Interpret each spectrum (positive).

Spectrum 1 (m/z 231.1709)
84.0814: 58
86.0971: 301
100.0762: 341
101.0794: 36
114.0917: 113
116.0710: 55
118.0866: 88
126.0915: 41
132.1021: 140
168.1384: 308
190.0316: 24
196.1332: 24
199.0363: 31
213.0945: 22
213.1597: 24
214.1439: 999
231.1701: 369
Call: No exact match. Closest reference: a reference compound, CC(C)C(NCCCN)C(=O)O ([M+H]+ 175.1441), shifted by +56.0262 (+C3H4O). Formula C11H22N2O3, [M+H]+. The scaffold is a hypothesis. tR 0.4 min.
Peak formulas, by exact mass: 231.1701: precursor; 214.1439: C11H20NO3+ loss of NH3; 213.1597: C11H21N2O2+ loss of H2O; 168.1384: C10H18NO+ loss of CH5NO2; 114.0917: C6H12NO+ loss of C5H11NO2; 86.0971: C5H12N+ loss of C6H11NO3; 84.0814: C5H10N+ loss of C6H13NO3

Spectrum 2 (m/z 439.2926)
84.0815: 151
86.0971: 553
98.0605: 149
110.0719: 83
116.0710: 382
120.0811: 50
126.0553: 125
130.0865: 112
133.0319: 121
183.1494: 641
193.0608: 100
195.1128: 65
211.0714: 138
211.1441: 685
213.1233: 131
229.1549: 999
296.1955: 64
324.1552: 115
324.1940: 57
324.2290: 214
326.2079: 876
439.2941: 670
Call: C22H39N4O5+; most likely C22H38N4O5 as [M+H]+. No structure assigned. Class: Polypeptides. Estimated probability 0.96. tR 0.4 min.
Chance of each structure for C22H38N4O5 [M+H]+: CC(C)CC(N)C(=O)N1CCCC1C(=O)N1CCCC1C(=O)NC(CC(C)C)C(=O)O, p=12%; CCC(C)C(NC(=O)C1CCCN1C(=O)C1CCCN1C(=O)C(N)CC(C)C)C(=O)O (in silico), p=7%; CCC(C)C(N)C(=O)N1CCCC1C(=O)N1CCCC1C(=O)NC(C(=O)O)C(C)CC (in silico), p=4%; none of these, p=77%
Peak formulas, by exact mass: 439.2941: precursor; 326.2079: C16H28N3O4+ loss of C6H11NO; 324.2290: C17H30N3O3+ loss of C5H9NO2; 324.1552: C15H22N3O5+ loss of C7H17N; 229.1549: C11H21N2O3+; 213.1233: C10H17N2O3+; 211.1441: C11H19N2O2+; 211.0714: C9H11N2O4+; 195.1128: C10H15N2O2+; 193.0608: C9H9N2O3+; 183.1494: C10H19N2O+; 130.0865: C6H12NO2+; 126.0553: C6H8NO2+; 120.0811: C8H10N+; 116.0710: C5H10NO2+; 110.0719: C5H8N3+; 98.0605: C5H8NO+; 86.0971: C5H12N+; 84.0815: C5H10N+

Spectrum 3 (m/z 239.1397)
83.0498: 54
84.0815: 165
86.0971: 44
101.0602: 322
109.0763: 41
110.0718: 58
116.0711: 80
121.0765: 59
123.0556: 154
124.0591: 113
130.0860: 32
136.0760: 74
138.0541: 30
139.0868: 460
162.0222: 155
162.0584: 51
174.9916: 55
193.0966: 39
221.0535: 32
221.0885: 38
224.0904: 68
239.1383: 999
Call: The ion is C12H19N2O3+. Estimated probability 0.97. tR 0.3 min.
Peak formulas, by exact mass: 239.1383: precursor; 193.0966: C10H13N2O2+ loss of C2H6O; 139.0868: C7H11N2O+ loss of C5H8O2; 136.0760: C8H10NO+ loss of C4H9NO2; 130.0860: C6H12NO2+ loss of C6H7NO; 123.0556: C6H7N2O+ loss of C6H12O2; 121.0765: C7H9N2+ loss of C5H10O3; 116.0711: C5H10NO2+ loss of C7H9NO; 109.0763: C6H9N2+ loss of C6H10O3; 101.0602: C5H9O2+ loss of C7H10N2O; 86.0971: C5H12N+ loss of C7H7NO3; 84.0815: C5H10N+ loss of C7H9NO3; 83.0498: C5H7O+ loss of C7H12N2O2

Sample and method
Source: Mus musculus
Mass spectrometer: Q Exactive
Study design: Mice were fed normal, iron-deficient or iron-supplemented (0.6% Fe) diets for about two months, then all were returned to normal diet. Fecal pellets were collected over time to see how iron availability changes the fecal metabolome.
Run details: treatment: normal diet (control); method: C18 reverse phase, ESI positive, Q Exactive, microflow; health: healthy; extract: methanol-water (4:1); diet phase: returned to normal diet; time: day 75; material: feces
Study: 09182020 Mouse diet study microflow
